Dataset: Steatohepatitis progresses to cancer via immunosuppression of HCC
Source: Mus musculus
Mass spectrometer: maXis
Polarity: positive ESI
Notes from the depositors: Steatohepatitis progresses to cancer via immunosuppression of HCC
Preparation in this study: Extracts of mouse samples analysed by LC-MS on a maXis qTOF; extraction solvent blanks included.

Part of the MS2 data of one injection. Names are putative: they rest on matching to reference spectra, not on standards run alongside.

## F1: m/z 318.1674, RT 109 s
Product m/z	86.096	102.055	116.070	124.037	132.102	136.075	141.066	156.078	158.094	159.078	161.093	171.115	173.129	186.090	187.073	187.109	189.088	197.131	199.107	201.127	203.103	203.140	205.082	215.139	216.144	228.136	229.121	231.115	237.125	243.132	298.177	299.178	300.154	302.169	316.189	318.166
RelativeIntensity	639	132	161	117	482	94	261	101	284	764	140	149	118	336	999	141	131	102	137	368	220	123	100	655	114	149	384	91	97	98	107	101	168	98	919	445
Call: C13H24N3O6+; most likely C13H23N3O6 as [M+H]+. No structure assigned.
Assigned peaks: 318.166 = precursor; 300.154 = C13H22N3O5+ (loss of H2O); 237.125 = C12H17N2O3+ (loss of CH7NO3); 229.121 = C10H17N2O4+ (loss of C3H7NO2); 228.136 = C10H18N3O3+ (loss of C3H6O3); 215.139 = C10H19N2O3+ (loss of C3H5NO3); 205.082 = C7H13N2O5+ (loss of C6H11NO); 203.140 = C9H19N2O3+ (loss of C4H5NO3); 203.103 = C8H15N2O4+ (loss of C5H9NO2); 199.107 = C9H15N2O3+ (loss of C4H9NO3); 197.131 = C10H17N2O2+ (loss of C3H7NO4); 189.088 = C7H13N2O4+ (loss of C6H11NO2); 187.109 = C8H15N2O3+ (loss of C5H9NO3); 187.073 = C7H11N2O4+ (loss of C6H13NO2); 173.129 = C8H17N2O2+ (loss of C5H7NO4); 171.115 = C8H15N2O2+ (loss of C5H9NO4); 161.093 = C6H13N2O3+ (loss of C7H11NO3); 159.078 = C6H11N2O3+ (loss of C7H13NO3); 158.094 = C6H12N3O2+ (loss of C7H12O4); 156.078 = C6H10N3O2+ (loss of C7H14O4); 141.066 = C6H9N2O2+ (loss of C7H15NO4); 136.075 = C8H10NO+ (loss of C5H14N2O5); 132.102 = C6H14NO2+ (loss of C7H10N2O4); 116.070 = C5H10NO2+; 102.055 = C4H8NO2+; 86.096 = C5H12N+

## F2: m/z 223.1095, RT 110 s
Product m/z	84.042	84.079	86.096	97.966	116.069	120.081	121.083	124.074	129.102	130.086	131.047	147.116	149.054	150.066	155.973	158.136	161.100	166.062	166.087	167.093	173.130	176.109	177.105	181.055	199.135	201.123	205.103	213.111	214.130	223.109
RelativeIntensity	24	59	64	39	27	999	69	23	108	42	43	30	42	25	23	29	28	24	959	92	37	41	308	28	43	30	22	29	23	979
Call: Tentative: Glycyl-L-phenylalanine (C11H14N2O3, [M+H]+), O=C(O)C(Cc1ccccc1)NC(=O)CN, or a close isomer.
Assigned peaks: 223.109 = precursor; 177.105 = C10H13N2O+ (loss of CH2O2); 166.087 = C9H12NO2+ (loss of C2H3NO); 131.047 = C4H7N2O3+ (loss of C7H8); 120.081 = C8H10N+ (loss of C3H5NO3)

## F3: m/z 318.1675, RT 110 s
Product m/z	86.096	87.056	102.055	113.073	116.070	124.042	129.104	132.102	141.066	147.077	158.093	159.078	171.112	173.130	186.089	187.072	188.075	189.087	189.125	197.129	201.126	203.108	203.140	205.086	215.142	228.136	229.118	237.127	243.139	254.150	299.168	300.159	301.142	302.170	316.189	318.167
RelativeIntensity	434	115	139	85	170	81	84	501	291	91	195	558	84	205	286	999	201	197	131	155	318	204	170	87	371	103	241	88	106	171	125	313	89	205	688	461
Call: C13H24N3O6+; most likely C13H23N3O6 as [M+H]+. No structure assigned.
Assigned peaks: 318.167 = precursor; 301.142 = C13H21N2O6+ (loss of NH3); 300.159 = C13H22N3O5+ (loss of H2O); 254.150 = C12H20N3O3+ (loss of CH2O2 + H2O); 229.118 = C10H17N2O4+ (loss of C3H7NO2); 228.136 = C10H18N3O3+ (loss of C3H6O3); 205.086 = C12H13O3+ (loss of CH11N3O3); 203.140 = C9H19N2O3+ (loss of C4H5NO3); 201.126 = C9H17N2O3+ (loss of C4H7NO3); 197.129 = C10H17N2O2+ (loss of C3H7NO4); 189.125 = C8H17N2O3+ (loss of C5H7NO3); 189.087 = C7H13N2O4+ (loss of C6H11NO2); 187.072 = C7H11N2O4+ (loss of C6H13NO2); 173.130 = C8H17N2O2+ (loss of C5H7NO4); 171.112 = C8H15N2O2+ (loss of C5H9NO4); 159.078 = C6H11N2O3+ (loss of C7H13NO3); 158.093 = C6H12N3O2+ (loss of C7H12O4); 147.077 = C5H11N2O3+ (loss of C8H13NO3); 141.066 = C6H9N2O2+ (loss of C7H15NO4); 132.102 = C6H14NO2+ (loss of C7H10N2O4); 129.104 = C6H13N2O+ (loss of C7H11NO5); 116.070 = C5H10NO2+; 113.073 = C5H9N2O+; 102.055 = C4H8NO2+; 87.056 = C3H7N2O+; 86.096 = C5H12N+

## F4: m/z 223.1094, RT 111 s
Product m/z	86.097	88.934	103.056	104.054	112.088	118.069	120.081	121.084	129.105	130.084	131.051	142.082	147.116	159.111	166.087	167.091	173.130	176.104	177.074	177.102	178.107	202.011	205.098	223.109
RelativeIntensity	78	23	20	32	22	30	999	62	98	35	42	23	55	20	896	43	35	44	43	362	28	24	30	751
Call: Level 3: C11H14N2O3 | [M+H]+ | Glycyl-L-phenylalanine or isomer | NCC(=O)NC(Cc1ccccc1)C(=O)O.
Assigned peaks: 223.109 = precursor; 205.098 = C11H13N2O2+ (loss of H2O); 177.102 = C10H13N2O+ (loss of CH2O2); 166.087 = C9H12NO2+ (loss of C2H3NO); 131.051 = C9H7O+ (loss of C2H8N2O2); 120.081 = C8H10N+ (loss of C3H5NO3); 103.056 = C8H7+ (loss of C3H8N2O3)

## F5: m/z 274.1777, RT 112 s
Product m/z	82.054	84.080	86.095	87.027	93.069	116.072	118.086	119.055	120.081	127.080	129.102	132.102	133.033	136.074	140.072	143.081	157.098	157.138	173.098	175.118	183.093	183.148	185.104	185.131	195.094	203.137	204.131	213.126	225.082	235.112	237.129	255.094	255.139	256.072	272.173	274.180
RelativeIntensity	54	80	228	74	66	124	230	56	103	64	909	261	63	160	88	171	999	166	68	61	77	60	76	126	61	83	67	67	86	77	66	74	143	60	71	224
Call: C12H24N3O4+; most likely C12H23N3O4 as [M+H]+. No structure assigned.
Assigned peaks: 213.126 = C10H17N2O3+ (loss of C2H7NO); 185.131 = C9H17N2O2+ (loss of C3H7NO2); 183.148 = C10H19N2O+ (loss of C2H5NO3); 157.098 = C7H13N2O2+ (loss of C5H11NO2); 143.081 = C6H11N2O2+ (loss of C6H13NO2); 140.072 = C7H10NO2+ (loss of C5H14N2O2); 136.074 = C8H10NO+ (loss of C4H14N2O3); 132.102 = C6H14NO2+ (loss of C6H10N2O2); 129.102 = C6H13N2O+ (loss of C6H11NO3); 120.081 = C8H10N+ (loss of C4H14N2O4); 118.086 = C5H12NO2+ (loss of C7H12N2O2); 116.072 = C5H10NO2+ (loss of C7H14N2O2); 93.069 = C7H9+ (loss of C5H15N3O4); 84.080 = C5H10N+ (loss of C7H14N2O4)

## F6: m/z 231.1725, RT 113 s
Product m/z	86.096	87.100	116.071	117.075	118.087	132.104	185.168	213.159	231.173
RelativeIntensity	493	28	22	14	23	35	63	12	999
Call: The ion is C11H23N2O3+. Class: Carboxylic acids and derivatives.
Assigned peaks: 231.173 = precursor; 132.104 = C6H14NO2+ (loss of C5H9NO); 118.087 = C5H12NO2+ (loss of C6H11NO); 116.071 = C5H10NO2+ (loss of C6H13NO); 86.096 = C5H12N+ (loss of C6H11NO3)

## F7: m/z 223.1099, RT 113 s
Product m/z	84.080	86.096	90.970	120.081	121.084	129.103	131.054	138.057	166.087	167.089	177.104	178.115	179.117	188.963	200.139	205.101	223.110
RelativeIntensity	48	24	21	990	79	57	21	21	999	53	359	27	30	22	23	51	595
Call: [M+H]+ of Glycyl-L-phenylalanine (C11H14N2O3); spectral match. NCC(=O)NC(Cc1ccccc1)C(=O)O Isomers are not excluded.
Assigned peaks: 223.110 = precursor; 177.104 = C10H13N2O+ (loss of CH2O2); 166.087 = C9H12NO2+ (*NC(Cc1ccccc1)C(=O)O); 120.081 = C8H10N+ phenylalanine immonium

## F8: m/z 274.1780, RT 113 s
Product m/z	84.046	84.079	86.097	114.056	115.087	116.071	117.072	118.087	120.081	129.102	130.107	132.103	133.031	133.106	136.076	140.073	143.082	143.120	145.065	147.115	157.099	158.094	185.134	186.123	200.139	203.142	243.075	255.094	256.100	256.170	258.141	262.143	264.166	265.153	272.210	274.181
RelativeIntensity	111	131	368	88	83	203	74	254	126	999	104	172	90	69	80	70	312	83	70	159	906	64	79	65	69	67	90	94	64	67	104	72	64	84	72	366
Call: C12H24N3O4+; most likely C12H23N3O4 as [M+H]+. No structure assigned.
Assigned peaks: 200.139 = C9H18N3O2+ (loss of C3H6O2); 186.123 = C8H16N3O2+ (loss of C4H8O2); 158.094 = C6H12N3O2+ (loss of C6H12O2); 157.099 = C7H13N2O2+ (loss of C5H11NO2); 147.115 = C6H15N2O2+ (loss of C6H9NO2); 145.065 = C10H9O+ (loss of C2H15N3O3); 143.120 = C7H15N2O+ (loss of C5H9NO3); 143.082 = C6H11N2O2+ (loss of C6H13NO2); 136.076 = C8H10NO+ (loss of C4H14N2O3); 132.103 = C6H14NO2+ (loss of C6H10N2O2); 129.102 = C6H13N2O+ (loss of C6H11NO3); 120.081 = C8H10N+ (loss of C4H14N2O4); 118.087 = C5H12NO2+ (loss of C7H12N2O2); 116.071 = C5H10NO2+ (loss of C7H14N2O2); 115.087 = C5H11N2O+ (loss of C7H13NO3); 114.056 = C5H8NO2+ (loss of C7H16N2O2); 86.097 = C5H12N+ (loss of C7H12N2O4); 84.079 = C5H10N+ (loss of C7H14N2O4); 84.046 = C4H6NO+ (loss of C8H18N2O3)

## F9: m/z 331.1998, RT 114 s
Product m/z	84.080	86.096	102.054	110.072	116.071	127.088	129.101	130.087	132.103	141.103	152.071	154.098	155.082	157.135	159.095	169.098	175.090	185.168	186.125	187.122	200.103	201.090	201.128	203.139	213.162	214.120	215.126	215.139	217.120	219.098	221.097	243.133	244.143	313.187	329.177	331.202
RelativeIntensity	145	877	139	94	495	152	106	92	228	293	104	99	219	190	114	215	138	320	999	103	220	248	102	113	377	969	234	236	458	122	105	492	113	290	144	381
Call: C14H27N4O5+; most likely C14H26N4O5 as [M+H]+. No structure assigned.
Assigned peaks: 331.202 = precursor; 313.187 = C14H25N4O4+ (loss of H2O); 243.133 = C11H19N2O4+ (loss of C3H8N2O); 219.098 = C8H15N2O5+ (loss of C6H12N2); 217.120 = C9H17N2O4+ (loss of C5H10N2O); 215.139 = C10H19N2O3+ (loss of C4H8N2O2); 214.120 = C9H16N3O3+ (loss of C5H11NO2); 213.162 = C11H21N2O2+ (loss of C3H6N2O3); 203.139 = C9H19N2O3+ (loss of C5H8N2O2); 200.103 = C8H14N3O3+ (loss of C6H13NO2); 187.122 = C12H15N2+ (loss of C2H12N2O5); 186.125 = C8H16N3O2+ (loss of C6H11NO3); 169.098 = C8H13N2O2+ (loss of C6H14N2O3); 157.135 = C8H17N2O+ (loss of C6H10N2O4); 155.082 = C7H11N2O2+ (loss of C7H16N2O3); 154.098 = C7H12N3O+ (loss of C7H15NO4); 152.071 = C8H10NO2+ (loss of C6H17N3O3); 141.103 = C7H13N2O+ (loss of C7H14N2O4); 132.103 = C6H14NO2+ (loss of C8H13N3O3); 130.087 = C6H12NO2+; 129.101 = C6H13N2O+; 127.088 = C6H11N2O+; 116.071 = C5H10NO2+; 110.072 = C5H8N3+; 86.096 = C5H12N+; 84.080 = C5H10N+

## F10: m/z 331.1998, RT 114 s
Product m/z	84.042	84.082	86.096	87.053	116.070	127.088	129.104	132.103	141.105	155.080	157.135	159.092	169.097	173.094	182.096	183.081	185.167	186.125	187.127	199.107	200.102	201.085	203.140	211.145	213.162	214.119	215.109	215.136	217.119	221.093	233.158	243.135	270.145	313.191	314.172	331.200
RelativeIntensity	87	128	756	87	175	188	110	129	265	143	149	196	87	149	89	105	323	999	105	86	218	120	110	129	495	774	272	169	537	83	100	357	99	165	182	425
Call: C14H27N4O5+; most likely C14H26N4O5 as [M+H]+. No structure assigned.
Assigned peaks: 331.200 = precursor; 314.172 = C14H24N3O5+ (loss of NH3); 313.191 = C14H25N4O4+ (loss of H2O); 270.145 = C12H20N3O4+ (loss of C2H7NO); 243.135 = C11H19N2O4+ (loss of C3H8N2O); 221.093 = C11H13N2O3+ (loss of C3H14N2O2); 217.119 = C9H17N2O4+ (loss of C5H10N2O); 214.119 = C9H16N3O3+ (loss of C5H11NO2); 213.162 = C11H21N2O2+ (loss of C3H6N2O3); 211.145 = C11H19N2O2+ (loss of C3H8N2O3); 203.140 = C9H19N2O3+ (loss of C5H8N2O2); 200.102 = C8H14N3O3+ (loss of C6H13NO2); 186.125 = C8H16N3O2+ (loss of C6H11NO3); 185.167 = C10H21N2O+ (loss of C4H6N2O4); 182.096 = C13H12N+ (loss of CH15N3O5); 173.094 = C7H13N2O3+ (loss of C7H14N2O2); 169.097 = C8H13N2O2+ (loss of C6H14N2O3); 159.092 = C10H11N2+ (loss of C4H16N2O5); 157.135 = C8H17N2O+ (loss of C6H10N2O4); 155.080 = C7H11N2O2+ (loss of C7H16N2O3); 132.103 = C6H14NO2+ (loss of C8H13N3O3); 129.104 = C6H13N2O+; 127.088 = C6H11N2O+; 86.096 = C5H12N+; 84.082 = C5H10N+

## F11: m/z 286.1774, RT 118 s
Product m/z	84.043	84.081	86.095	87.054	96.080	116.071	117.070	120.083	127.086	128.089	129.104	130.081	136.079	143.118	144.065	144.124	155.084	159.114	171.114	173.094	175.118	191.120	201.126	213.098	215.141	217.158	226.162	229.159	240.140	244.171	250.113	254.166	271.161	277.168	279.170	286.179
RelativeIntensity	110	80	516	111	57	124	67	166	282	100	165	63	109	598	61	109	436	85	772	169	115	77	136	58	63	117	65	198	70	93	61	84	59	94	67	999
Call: C13H24N3O4+; most likely C13H23N3O4 as [M+H]+. No structure assigned.
Assigned peaks: 286.179 = precursor; 215.141 = C10H19N2O3+ (loss of C3H5NO); 191.120 = C11H15N2O+ (loss of C2H9NO3); 173.094 = C7H13N2O3+ (loss of C6H11NO); 171.114 = C8H15N2O2+ (loss of C5H9NO2); 159.114 = C7H15N2O2+ (loss of C6H9NO2); 155.084 = C7H11N2O2+ (loss of C6H13NO2); 144.065 = C6H10NO3+ (loss of C7H14N2O); 143.118 = C7H15N2O+ (loss of C6H9NO3); 129.104 = C6H13N2O+ (loss of C7H11NO3); 127.086 = C6H11N2O+ (loss of C7H13NO3); 120.083 = C8H10N+ (loss of C5H14N2O4); 117.070 = C9H9+ (loss of C4H15N3O4); 116.071 = C5H10NO2+ (loss of C8H14N2O2); 96.080 = C6H10N+ (loss of C7H14N2O4); 87.054 = C3H7N2O+ (loss of C10H17NO3); 86.095 = C5H12N+; 84.081 = C5H10N+; 84.043 = C4H6NO+

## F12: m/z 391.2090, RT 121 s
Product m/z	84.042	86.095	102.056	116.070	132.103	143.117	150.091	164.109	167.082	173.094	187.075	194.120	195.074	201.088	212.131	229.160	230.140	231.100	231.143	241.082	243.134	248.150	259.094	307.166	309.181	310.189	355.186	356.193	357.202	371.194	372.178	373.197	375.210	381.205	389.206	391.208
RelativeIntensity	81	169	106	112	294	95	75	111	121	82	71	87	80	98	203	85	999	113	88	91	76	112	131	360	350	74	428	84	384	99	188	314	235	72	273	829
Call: C17H31N2O8+; most likely C17H30N2O8 as [M+H]+. No structure assigned. Class: Carboxylic acids and derivatives.
Assigned peaks: 373.197 = C17H29N2O7+ (loss of H2O); 355.186 = C17H27N2O6+ (loss of 2 H2O); 310.189 = C13H28NO7+ (loss of C4H3NO); 309.181 = C16H25N2O4+ (loss of CH6O4); 307.166 = C16H23N2O4+ (loss of CH8O4); 259.094 = C10H15N2O6+ (loss of C7H16O2); 248.150 = C11H22NO5+ (loss of C6H9NO3); 243.134 = C11H19N2O4+ (loss of C6H12O4); 230.140 = C11H20NO4+ (loss of C6H11NO4); 229.160 = C16H21O+ (loss of CH10N2O7); 212.131 = C11H18NO3+ (loss of C6H13NO5); 201.088 = C8H13N2O4+ (loss of C9H18O4); 194.120 = C11H16NO2+ (loss of C6H15NO6); 187.075 = C12H11O2+; 173.094 = C7H13N2O3+; 167.082 = C8H11N2O2+; 164.109 = C10H14NO+; 150.091 = C9H12NO+; 143.117 = C7H15N2O+; 132.103 = C6H14NO2+; 116.070 = C5H10NO2+; 102.056 = C4H8NO2+; 86.095 = C5H12N+

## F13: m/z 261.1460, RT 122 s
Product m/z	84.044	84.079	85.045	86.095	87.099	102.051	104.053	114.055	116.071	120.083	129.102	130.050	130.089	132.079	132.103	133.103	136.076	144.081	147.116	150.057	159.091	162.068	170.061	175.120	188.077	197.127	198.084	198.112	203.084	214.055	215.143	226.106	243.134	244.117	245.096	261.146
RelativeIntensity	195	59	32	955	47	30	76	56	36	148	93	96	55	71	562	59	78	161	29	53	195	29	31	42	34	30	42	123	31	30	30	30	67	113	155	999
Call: Formula C11H20N2O5, ion [M+H]+. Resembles gamma-Glutamylleucine (CC(C)CC(N=C(O)CCC(N)C(=O)O)C(=O)O) but not peak for peak; possibly an isomer.
Assigned peaks: 261.146 = precursor; 244.117 = C11H18NO5+ (loss of NH3); 243.134 = C11H19N2O4+ (loss of H2O); 198.112 = C10H16NO3+ (loss of CH5NO2); 132.103 = C6H14NO2+ (loss of C5H7NO3); 130.050 = C5H8NO3+ (loss of C6H13NO2); 86.095 = C5H12N+ (loss of C6H9NO5); 84.044 = C4H6NO+ (loss of C7H15NO4)

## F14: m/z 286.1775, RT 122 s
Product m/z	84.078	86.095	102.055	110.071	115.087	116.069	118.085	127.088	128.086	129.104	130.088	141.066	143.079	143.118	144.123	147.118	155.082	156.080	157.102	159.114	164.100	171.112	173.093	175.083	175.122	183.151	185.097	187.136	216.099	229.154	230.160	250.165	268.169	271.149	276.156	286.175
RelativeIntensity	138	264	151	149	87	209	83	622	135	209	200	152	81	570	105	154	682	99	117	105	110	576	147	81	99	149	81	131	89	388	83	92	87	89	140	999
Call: C13H24N3O4+; most likely C13H23N3O4 as [M+H]+. No structure assigned.
Assigned peaks: 286.175 = precursor; 268.169 = C13H22N3O3+ (loss of H2O); 229.154 = C11H21N2O3+ (loss of C2H3NO); 216.099 = C8H14N3O4+ (loss of C5H10); 183.151 = C10H19N2O+ (loss of C3H5NO3); 175.122 = C11H15N2+ (loss of C2H9NO4); 173.093 = C7H13N2O3+ (loss of C6H11NO); 171.112 = C8H15N2O2+ (loss of C5H9NO2); 159.114 = C7H15N2O2+ (loss of C6H9NO2); 157.102 = C12H13+ (loss of CH11N3O4); 156.080 = C11H10N+ (loss of C2H14N2O4); 155.082 = C7H11N2O2+ (loss of C6H13NO2); 147.118 = C11H15+ (loss of C2H9N3O4); 143.118 = C7H15N2O+ (loss of C6H9NO3); 141.066 = C6H9N2O2+ (loss of C7H15NO2); 130.088 = C6H12NO2+ (loss of C7H12N2O2); 129.104 = C6H13N2O+ (loss of C7H11NO3); 127.088 = C6H11N2O+ (loss of C7H13NO3); 118.085 = C5H12NO2+ (loss of C8H12N2O2); 115.087 = C5H11N2O+ (loss of C8H13NO3); 110.071 = C5H8N3+ (loss of C8H16O4); 102.055 = C4H8NO2+ (loss of C9H16N2O2)

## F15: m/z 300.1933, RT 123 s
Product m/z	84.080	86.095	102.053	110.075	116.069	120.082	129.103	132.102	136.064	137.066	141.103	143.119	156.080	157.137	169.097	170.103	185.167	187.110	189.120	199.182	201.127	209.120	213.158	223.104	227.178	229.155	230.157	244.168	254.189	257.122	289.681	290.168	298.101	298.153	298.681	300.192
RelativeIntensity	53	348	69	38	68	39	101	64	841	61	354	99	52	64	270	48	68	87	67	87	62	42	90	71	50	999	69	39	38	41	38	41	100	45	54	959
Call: C14H26N3O4+; most likely C14H25N3O4 as [M+H]+. No structure assigned.
Assigned peaks: 300.192 = precursor; 229.155 = C11H21N2O3+ (loss of C3H5NO); 227.178 = C12H23N2O2+ (loss of C2H3NO2); 213.158 = C11H21N2O2+ (loss of C3H5NO2); 209.120 = C12H17O3+ (loss of C2H9N3O); 199.182 = C11H23N2O+ (loss of C3H3NO3); 185.167 = C10H21N2O+ (loss of C4H5NO3); 169.097 = C8H13N2O2+ (loss of C6H13NO2); 156.080 = C11H10N+ (loss of C3H16N2O4); 143.119 = C7H15N2O+ (loss of C7H11NO3); 141.103 = C7H13N2O+ (loss of C7H13NO3); 132.102 = C6H14NO2+ (loss of C8H12N2O2); 129.103 = C6H13N2O+ (loss of C8H13NO3); 86.095 = C5H12N+; 84.080 = C5H10N+
Ranked candidates for C14H25N3O4 [M+H]+: Ala-Pro-Ile, CCC(C)C(NC(=O)C1CCCN1C(=O)C(C)N)C(=O)O (8%); Ala-Pro-Leu, CC(C)CC(NC(=O)C1CCCN1C(=O)C(C)N)C(=O)O (4%); other (88%)

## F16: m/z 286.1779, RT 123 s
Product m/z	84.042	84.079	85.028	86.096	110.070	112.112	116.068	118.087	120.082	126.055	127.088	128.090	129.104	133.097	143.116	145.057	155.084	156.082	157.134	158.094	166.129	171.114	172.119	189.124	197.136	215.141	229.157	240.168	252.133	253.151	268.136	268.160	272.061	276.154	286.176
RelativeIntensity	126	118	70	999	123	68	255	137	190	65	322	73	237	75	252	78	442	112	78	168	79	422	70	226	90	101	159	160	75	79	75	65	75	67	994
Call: C13H24N3O4+; most likely C13H23N3O4 as [M+H]+. No structure assigned.
Assigned peaks: 286.176 = precursor; 252.133 = C12H18N3O3+ (loss of CH6O); 229.157 = C11H21N2O3+ (loss of C2H3NO); 215.141 = C10H19N2O3+ (loss of C3H5NO); 189.124 = C8H17N2O3+ (loss of C5H7NO); 171.114 = C8H15N2O2+ (loss of C5H9NO2); 158.094 = C6H12N3O2+ (loss of C7H12O2); 157.134 = C8H17N2O+ (loss of C5H7NO3); 156.082 = C11H10N+ (loss of C2H14N2O4); 155.084 = C7H11N2O2+ (loss of C6H13NO2); 133.097 = C5H13N2O2+ (loss of C8H11NO2); 129.104 = C6H13N2O+ (loss of C7H11NO3); 127.088 = C6H11N2O+ (loss of C7H13NO3); 126.055 = C6H8NO2+ (loss of C7H16N2O2); 120.082 = C8H10N+ (loss of C5H14N2O4); 118.087 = C5H12NO2+ (loss of C8H12N2O2); 112.112 = C7H14N+ (loss of C6H10N2O4); 110.070 = C5H8N3+ (loss of C8H16O4); 86.096 = C5H12N+
Ranked candidates for C13H23N3O4 [M+H]+: Gly-Pro-Leu, CC(C)CC(NC(=O)C1CCCN1C(=O)CN)C(=O)O (21%); Gly-Pro-Ile, CCC(C)C(NC(=O)C1CCCN1C(=O)CN)C(=O)O (21%); other (58%)

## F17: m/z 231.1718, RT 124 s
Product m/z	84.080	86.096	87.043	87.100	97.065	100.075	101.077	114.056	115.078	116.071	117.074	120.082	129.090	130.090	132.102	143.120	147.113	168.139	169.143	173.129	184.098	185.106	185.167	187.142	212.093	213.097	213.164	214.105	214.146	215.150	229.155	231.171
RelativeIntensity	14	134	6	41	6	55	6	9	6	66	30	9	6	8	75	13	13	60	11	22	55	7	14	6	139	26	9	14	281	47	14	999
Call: C11H23N2O3+; most likely C11H22N2O3 as [M+H]+. No structure assigned. Class: Carboxylic acids and derivatives.
Assigned peaks: 231.171 = precursor; 214.146 = C11H20NO3+ (loss of NH3); 185.167 = C10H21N2O+ (loss of CH2O2); 173.129 = C8H17N2O2+ (loss of C3H6O); 168.139 = C10H18NO+ (loss of CH5NO2); 147.113 = C6H15N2O2+ (loss of C5H8O); 143.120 = C7H15N2O+ (loss of C4H8O2); 132.102 = C6H14NO2+ (loss of C5H9NO); 116.071 = C5H10NO2+ (loss of C6H13NO); 100.075 = C5H10NO+ (loss of C6H13NO2); 86.096 = C5H12N+ (loss of C6H11NO3); 84.080 = C5H10N+ (loss of C6H13NO3)
Ranked candidates for C11H22N2O3 [M+H]+: 2-(5-aminopentanoylamino)-4-methylpentanoic acid, CC(C)CC(NC(=O)CCCCN)C(=O)O (36%); 2-(5-aminopentanoylamino)-3-methylpentanoic acid, CCC(C)C(NC(=O)CCCCN)C(=O)O (in silico) (3%); other (61%)

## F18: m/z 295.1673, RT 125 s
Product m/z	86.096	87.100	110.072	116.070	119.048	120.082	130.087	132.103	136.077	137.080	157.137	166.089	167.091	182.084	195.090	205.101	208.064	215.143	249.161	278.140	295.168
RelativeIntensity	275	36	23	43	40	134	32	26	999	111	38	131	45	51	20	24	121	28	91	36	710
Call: C15H22N2O4, [M+H]+: H-Tyr-Leu-OH or an isomer (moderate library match). CC(C)CC(NC(=O)C(N)Cc1ccc(O)cc1)C(=O)O.
Assigned peaks: 295.168 = precursor; 278.140 = C15H20NO4+ (loss of NH3); 249.161 = C14H21N2O2+ (loss of CH2O2); 136.077 = C8H10NO+ (loss of C7H13NO3); 132.103 = C6H14NO2+ (loss of C9H9NO2); 130.087 = C6H12NO2+ (loss of C9H11NO2); 120.082 = C8H10N+ (loss of C7H13NO4); 119.048 = C8H7O+ (loss of C7H16N2O3); 86.096 = C5H12N+
